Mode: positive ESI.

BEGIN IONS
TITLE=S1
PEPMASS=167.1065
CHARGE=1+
79.0541 52 C6H7+
81.0697 41 C6H9+
84.9595 422
93.0697 139 C7H9+
102.9701 102
105.0697 53 C8H9+
107.0853 140 C8H11+
111.0802 280 C7H11O+
120.9806 49
121.0649 40 C8H9O+
121.1010 999 C9H13+
122.1042 71
125.0595 45 C7H9O2+
149.0958 64 C10H13O+
167.1062 454 precursor
END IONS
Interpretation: Ion formula C10H15O2+; adduct and structure open. It comes off at 154 s.

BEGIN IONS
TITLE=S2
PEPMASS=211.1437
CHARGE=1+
57.0701 231 C4H9+
70.0651 304 C4H8N+
81.0334 26 C5H5O+
81.0698 32 C6H9+
85.0647 41 C5H9O+
86.0963 324 C5H12N+
95.0490 32 C6H7O+
95.0854 30 C7H11+
97.0283 213 C5H5O2+
98.0599 61 C5H8NO+
105.0334 37 C7H5O+
105.0699 29 C8H9+
109.0648 28 C7H9O+
114.0912 28 C6H12NO+
119.0854 35 C9H11+
123.0440 31 C7H7O2+
123.0802 29 C8H11O+
125.0231 270
128.0340 29
133.1010 42 C10H13+
137.0596 82 C8H9O2+
138.1275 41 C9H16N+
147.0803 33 C10H11O+
151.0751 162 C9H11O2+
155.1539 44 C9H19N2+
165.0181 114
165.0907 68 C10H13O2+
170.0809 153
175.1109 26
183.1490 143 C10H19N2O+
193.0493 44
193.0854 127
193.1204 35
194.0796 43
194.1167 28 C11H16NO2+
211.1440 999 precursor
END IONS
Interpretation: Ion C11H19N2O2+, likely [M+H]+ of C11H18N2O2; structure open. It comes off at 154 s.
Structure candidates for C11H18N2O2 [M+H]+, most likely first: Cyclo(proline-leucine), CC(C)CC1NC(=O)C2CCCN2C1=O (28%) | CC(C)CC1C(=O)NC2CCCN2C1=O (4%) | something else (68%)

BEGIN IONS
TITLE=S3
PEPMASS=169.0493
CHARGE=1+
67.0542 23 C5H7+
79.0541 60 C6H7+
81.0334 161 C5H5O+
81.0698 48 C6H9+
95.0490 38 C6H7O+
95.0854 39
109.0282 548 C6H5O2+
109.0646 57
109.1010 35
122.1043 51
123.0438 123 C7H7O2+
123.0802 63
126.0309 104 C6H6O3+•
127.0389 62 C6H7O3+
128.9506 25
141.0544 569 C7H9O3+
142.0578 27
146.9610 31
151.0386 55 C8H7O3+
151.0501 42
151.0751 56
169.0494 999 precursor
END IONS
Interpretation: Ion formula C8H9O4+; adduct and structure open. It comes off at 155 s.

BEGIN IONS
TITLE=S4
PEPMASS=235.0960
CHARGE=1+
81.0707 76 C6H9+
91.0542 41 C7H7+
95.0499 46 C6H7O+
105.0698 59 C8H9+
107.0855 64 C8H11+
109.0647 141 C7H9O+
119.0855 62 C9H11+
121.0646 50 C8H9O+
121.1011 51 C9H13+
129.0698 41 C10H9+
133.1009 94 C10H13+
143.0851 42 C11H11+
145.1008 49 C11H13+
147.0804 74 C10H11O+
161.0595 68 C10H9O2+
161.0958 362 C11H13O+
174.0671 114 C11H10O2+•
175.0750 359 C11H11O2+
175.1107 52
177.0543 65 C10H9O3+
179.1064 53 C11H15O2+
185.0594 118 C12H9O2+
189.0546 285 C11H9O3+
189.0906 552 C12H13O2+
189.1259 40
191.0700 238 C11H11O3+
191.1056 66 C12H15O2+
193.0491 170 C10H9O4+
193.0860 63 C11H13O3+
207.0638 60
207.0786 51
207.1015 86 C12H15O3+
217.0509 258
217.0853 978 C13H13O3+
218.0893 80
235.0954 999 precursor
END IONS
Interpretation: Ion C13H15O4+, likely [M+H]+ of C13H14O4; structure open. It comes off at 156 s.

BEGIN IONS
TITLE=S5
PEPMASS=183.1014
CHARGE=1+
55.0181 8 C3H3O+
55.0545 41 C4H7+
67.0542 23 C5H7+
72.9370 8
73.0647 10 C4H9O+
79.0541 9 C6H7+
81.0698 12 C6H9+
83.0490 25 C5H7O+
85.0283 35 C4H5O2+
91.0541 11 C7H7+
93.0334 18 C6H5O+
93.0697 32 C7H9+
95.0490 27 C6H7O+
95.0853 32 C7H11+
97.0646 16 C6H9O+
99.0439 27 C5H7O2+
105.0696 12 C8H9+
109.0647 11 C7H9O+
109.1010 19 C8H13+
111.0439 129 C6H7O2+
113.9634 47
119.0853 38 C9H11+
123.0438 133 C7H7O2+
123.0802 48 C8H11O+
125.0595 32 C7H9O2+
131.9741 17
137.0959 49 C9H13O+
139.0753 18 C8H11O2+
141.0543 10 C7H9O3+
141.9583 15
147.0801 32 C10H11O+
159.9689 12
165.0907 138 C10H13O2+
167.0701 10 C9H11O3+
169.0491 48
183.1012 999 precursor
END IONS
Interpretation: Ion formula C10H15O3+; adduct and structure open. It comes off at 157 s.

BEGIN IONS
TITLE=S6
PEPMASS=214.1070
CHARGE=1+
57.0701 101 C4H9+
85.0647 77 C5H9O+
86.0963 103 C5H12N+
97.0647 68 C6H9O+
139.0737 46
149.0959 42
149.9401 43
151.0732 50
169.0493 177 C8H9O4+
172.0965 999 C8H14NO3+
173.1000 45
214.1069 226 precursor
END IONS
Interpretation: Ion formula C10H16NO4+; adduct and structure open. It comes off at 159 s.

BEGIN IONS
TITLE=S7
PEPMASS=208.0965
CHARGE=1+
55.0544 335 C4H7+
56.9650 43
59.0493 66 C3H7O+
80.0493 191 C5H6N+
83.0489 180 C5H7O+
84.9595 86
94.0649 58 C6H8N+
101.0595 657 C5H9O2+
108.0441 999 C6H6NO+
120.0805 405 C8H10N+
122.0598 343 C7H8NO+
131.0853 66 C10H11+
134.0961 65 C9H12N+
148.0753 175 C9H10NO+
149.0958 66 C10H13O+
150.0910 219 C9H12NO+
162.0908 207 C10H12NO+
164.0408 49
180.1015 576 C10H14NO2+
189.0906 45
191.1061 47
208.0963 337 precursor
END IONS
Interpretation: Ion formula C11H14NO3+; adduct and structure open. It comes off at 161 s.

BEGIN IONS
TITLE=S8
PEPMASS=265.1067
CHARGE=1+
67.0542 270 C5H7+
81.0697 89 C6H9+
83.0126 69 C4H3O2+
95.0490 999 C6H7O+
95.0853 93 C7H11+
97.0646 117 C6H9O+
109.0646 72 C7H9O+
121.1009 66 C9H13+
123.0438 100 C7H7O2+
135.0803 85 C9H11O+
137.0233 72 C7H5O3+
137.0595 403 C8H9O2+
139.0389 135 C7H7O3+
149.0595 74 C9H9O2+
151.0387 134 C8H7O3+
153.0543 117 C8H9O3+
159.0800 68 C11H11O+
163.0750 120 C10H11O2+
168.0778 305 C9H12O3+•
173.0958 70 C12H13O+
177.0906 153 C11H13O2+
179.0336 441 C9H7O4+
181.0491 80 C9H9O4+
191.0700 194 C11H11O3+
191.1060 91 C12H15O2+
197.0441 484 C9H9O5+
201.0905 89 C13H13O2+
203.1063 152 C13H15O2+
205.0855 280 C12H13O3+
219.0659 103 C12H11O4+
219.1008 281 C13H15O3+
223.0576 213
223.0940 65
229.0854 66 C14H13O3+
247.0960 833 C14H15O4+
265.1061 771 precursor
END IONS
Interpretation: Ion formula C14H17O5+; adduct and structure open. It comes off at 161 s.

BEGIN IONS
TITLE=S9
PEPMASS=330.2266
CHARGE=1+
76.0756 103 C3H10NO+
81.0697 71 C6H9+
84.0806 50 C5H10N+
115.0388 50 C5H7O3+
116.1067 999 C6H14NO+
123.1165 258 C9H15+
142.1224 42 C8H16NO+
313.1039 42
330.2266 453 precursor
END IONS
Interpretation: Ion C17H32NO5+, likely [M+H]+ of C17H31NO5; structure open. Class: Fatty Acyls. It comes off at 163 s.
Structure candidates for C17H31NO5 [M+H]+, most likely first: COCCN1C(C)(C)CC(OC(=O)CCCC(=O)O)CC1(C)C (in silico) (9%) | COCCN1C(C)(C)CC(OC(=O)CCC(=O)OC)CC1(C)C (in silico) (6%) | something else (85%)

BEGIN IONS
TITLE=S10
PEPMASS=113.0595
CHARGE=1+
67.0543 83 C5H7+
68.0495 56
69.0335 608 C4H5O+
69.0699 42 C5H9+
70.0287 87
71.0491 46 C4H7O+
72.9370 37
79.0541 47
85.0646 45 C5H9O+
95.0490 64 C6H7O+
96.0078 56
96.0806 76
113.0595 999 precursor
END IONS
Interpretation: Ion formula C6H9O2+; adduct and structure open. It comes off at 164 s.
Structure candidates for C6H10O3 [M+H-H2O]+, most likely first: (Hydroxyethyl)methacrylate, C=C(C)C(=O)OCCO (14%) | something else (86%)

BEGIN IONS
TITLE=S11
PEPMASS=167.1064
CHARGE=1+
84.9596 65
93.0698 92 C7H9+
107.0854 109 C8H11+
111.0803 297 C7H11O+
121.1010 999 C9H13+
122.1043 68
167.1064 186 precursor
END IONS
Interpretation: Ion formula C10H15O2+; adduct and structure open. May be an in-source fragment. It comes off at 165 s.

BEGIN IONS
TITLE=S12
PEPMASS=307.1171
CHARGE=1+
67.0542 41 C5H7+
69.0699 140 C5H9+
93.0697 332 C7H9+
95.0854 76 C7H11+
97.0647 71 C6H9O+
98.0963 279
111.0803 125 C7H11O+
121.0646 78 C8H9O+
123.0438 180 C7H7O2+
139.0751 139 C8H11O2+
151.0387 42 C8H7O3+
167.0336 76 C8H7O4+
193.0493 999 C10H9O4+
194.0527 47
195.0284 47 C9H7O5+
205.0492 99 C11H9O4+
231.0649 49 C13H11O4+
243.1011 44 C15H15O3+
247.0597 97 C13H11O5+
271.0958 47 C16H15O4+
289.1064 125 C16H17O5+
307.1167 164 precursor
END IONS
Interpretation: Ion formula C16H19O6+; adduct and structure open. It comes off at 165 s.

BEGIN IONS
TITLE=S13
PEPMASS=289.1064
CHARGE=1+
55.0545 87 C4H7+
83.0490 64 C5H7O+
93.0697 59 C7H9+
95.0490 77 C6H7O+
97.0647 73 C6H9O+
121.0646 58 C8H9O+
161.0594 115 C10H9O2+
163.0386 70 C9H7O3+
163.0725 76
173.0595 49 C11H9O2+
177.0543 195 C10H9O3+
187.0387 235 C11H7O3+
189.0544 163 C11H9O3+
191.0332 68 C10H7O4+
193.0493 114 C10H9O4+
201.0545 52 C12H9O3+
201.0905 94 C13H13O2+
203.0700 102 C12H11O3+
205.0492 692 C11H9O4+
214.0620 63
215.0706 58 C13H11O3+
215.1060 118 C14H15O2+
217.0491 69 C12H9O4+
219.0649 51 C12H11O4+
225.0906 98 C15H13O2+
229.0495 97 C13H9O4+
229.0849 94 C14H13O3+
231.0648 233 C13H11O4+
233.0440 277 C12H9O5+
243.1012 388 C15H15O3+
247.0596 635 C13H11O5+
248.0881 195
253.0855 61 C16H13O3+
261.1116 76 C15H17O4+
271.0959 314 C16H15O4+
289.1061 999 precursor
END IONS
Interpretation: Ion formula C16H17O5+; adduct and structure open. It comes off at 166 s.

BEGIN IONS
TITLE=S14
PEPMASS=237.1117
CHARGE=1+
55.0181 80 C3H3O+
79.0541 108 C6H7+
81.0697 71 C6H9+
91.0541 91 C7H7+
93.0697 141 C7H9+
105.0697 242 C8H9+
107.0489 51 C7H7O+
107.0854 160 C8H11+
117.0696 173 C9H9+
119.0854 67 C9H11+
121.1010 207 C9H13+
123.1166 44 C9H15+
127.0388 92 C6H7O3+
131.0854 125 C10H11+
133.1009 999 C10H13+
134.1043 57
135.0802 165 C9H11O+
145.0646 75 C10H9O+
145.1009 431 C11H13+
147.0802 68 C10H11O+
149.0958 66 C10H13O+
163.1115 51 C11H15O+
167.0699 179 C9H11O3+
173.0957 155 C12H13O+
177.0908 42 C11H13O2+
191.0700 87 C11H11O3+
191.1062 132 C12H15O2+
197.0806 80 C10H13O4+
201.0906 202 C13H13O2+
207.1012 91 C12H15O3+
219.0677 70
219.1011 470 C13H15O3+
237.1114 185 precursor
END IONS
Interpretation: Ion C13H17O4+, likely [M+H]+ of C13H16O4; structure open. It comes off at 167 s.

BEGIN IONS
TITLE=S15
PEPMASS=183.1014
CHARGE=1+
55.0545 38 C4H7+
67.0542 21 C5H7+
73.0647 10 C4H9O+
79.0541 8 C6H7+
81.0697 11 C6H9+
83.0490 22 C5H7O+
91.0541 8 C7H7+
93.0333 21 C6H5O+
93.0697 26 C7H9+
95.0490 35 C6H7O+
95.0854 37 C7H11+
97.0647 14 C6H9O+
105.0697 9 C8H9+
109.0646 14 C7H9O+
109.1010 18 C8H13+
111.0439 127 C6H7O2+
111.0802 12 C7H11O+
113.9635 29
119.0854 32 C9H11+
123.0438 151 C7H7O2+
123.0802 46 C8H11O+
123.1165 13
125.0596 29 C7H9O2+
131.9741 11
137.0959 47 C9H13O+
139.0751 18 C8H11O2+
141.9584 8
147.0802 24 C10H11O+
155.0699 10 C8H11O3+
159.9689 10
165.0544 8
165.0907 130 C10H13O2+
166.0941 8
167.0700 9 C9H11O3+
169.0492 21
183.1013 999 precursor
END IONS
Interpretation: Ion formula C10H15O3+; adduct and structure open. It comes off at 168 s.

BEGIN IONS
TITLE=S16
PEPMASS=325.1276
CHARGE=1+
55.0545 55 C4H7+
69.0699 129 C5H9+
79.0541 106 C6H7+
93.0698 270 C7H9+
95.0490 63 C6H7O+
95.0854 141 C7H11+
97.0647 209 C6H9O+
111.0803 324 C7H11O+
115.0753 70 C6H11O2+
121.0647 126 C8H9O+
123.0438 118 C7H7O2+
139.0752 369 C8H11O2+
157.0856 161 C8H13O3+
161.0593 64 C10H9O2+
167.0336 524 C8H7O4+
169.0494 44 C8H9O4+
177.0544 90 C10H9O3+
187.0387 105
189.0544 91 C11H9O3+
193.0492 135 C10H9O4+
195.0285 294 C9H7O5+
201.0907 51 C13H13O2+
205.0492 329 C11H9O4+
215.1058 54 C14H15O2+
225.0904 62 C15H13O2+
229.0492 70 C13H9O4+
229.0853 55 C14H13O3+
233.0440 184
243.1012 246 C15H15O3+
247.0596 720 C13H11O5+
248.0633 58
261.1117 49 C15H17O4+
271.0961 259 C16H15O4+
289.1065 999 C16H17O5+
290.1101 106
307.1170 168 C16H19O6+
END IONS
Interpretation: Ion C16H21O7+, likely [M+H]+ of C16H20O7; structure open. It comes off at 169 s.

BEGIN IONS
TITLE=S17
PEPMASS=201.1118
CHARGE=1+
56.9650 213
57.0701 130 C4H9+
67.0543 119 C5H7+
69.0698 136 C5H9+
79.0541 333 C6H7+
81.0698 212 C6H9+
91.0541 128 C7H7+
93.0697 321 C7H9+
95.0854 254 C7H11+
97.0646 136 C6H9O+
102.0911 145
105.0698 203 C8H9+
109.0646 193 C7H9O+
109.1011 224 C8H13+
111.0803 118 C7H11O+
113.9635 174
119.0853 353 C9H11+
121.1010 260 C9H13+
123.0440 149 C7H7O2+
123.0802 526 C8H11O+
131.9740 169
133.1009 231
137.0959 453 C9H13O+
141.0542 176 C7H9O3+
145.0491 165 C6H9O4+
145.0642 142
145.1010 531
147.0802 302 C10H11O+
155.0959 210
155.1065 142 C9H15O2+
158.0524 166
165.0908 999 C10H13O2+
169.0491 522
173.0955 202
183.1023 705
201.1117 383 precursor
END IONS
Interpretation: Ion formula C10H17O4+; adduct and structure open. It comes off at 170 s.
Structure candidates for C10H16O4 [M+H]+, most likely first: Isopatriscabrol, CC1C(=O)OCC2C1CC(O)C2(C)O (10%) | 4-(2,2-dimethyl-5-oxooxolan-3-yl)butanoic acid, CC1(C)OC(=O)CC1CCCC(=O)O (4%) | something else (86%)

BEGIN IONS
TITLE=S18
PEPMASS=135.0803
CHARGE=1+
79.0542 186 C6H7+
91.0541 80 C7H7+
93.0698 65 C7H9+
107.0490 999 C7H7O+
107.0854 125 C8H11+
108.0524 63
135.0810 216 precursor
END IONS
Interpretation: Ion formula C9H11O+; adduct and structure open. It comes off at 171 s.

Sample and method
Source given for the study: Alternaria
Instrument: Q Exactive
Run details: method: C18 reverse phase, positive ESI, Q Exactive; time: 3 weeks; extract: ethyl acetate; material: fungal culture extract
Data set: Chemical and Genetic Fungal Diversity
Keywords: LCMS, ALTERNARIA
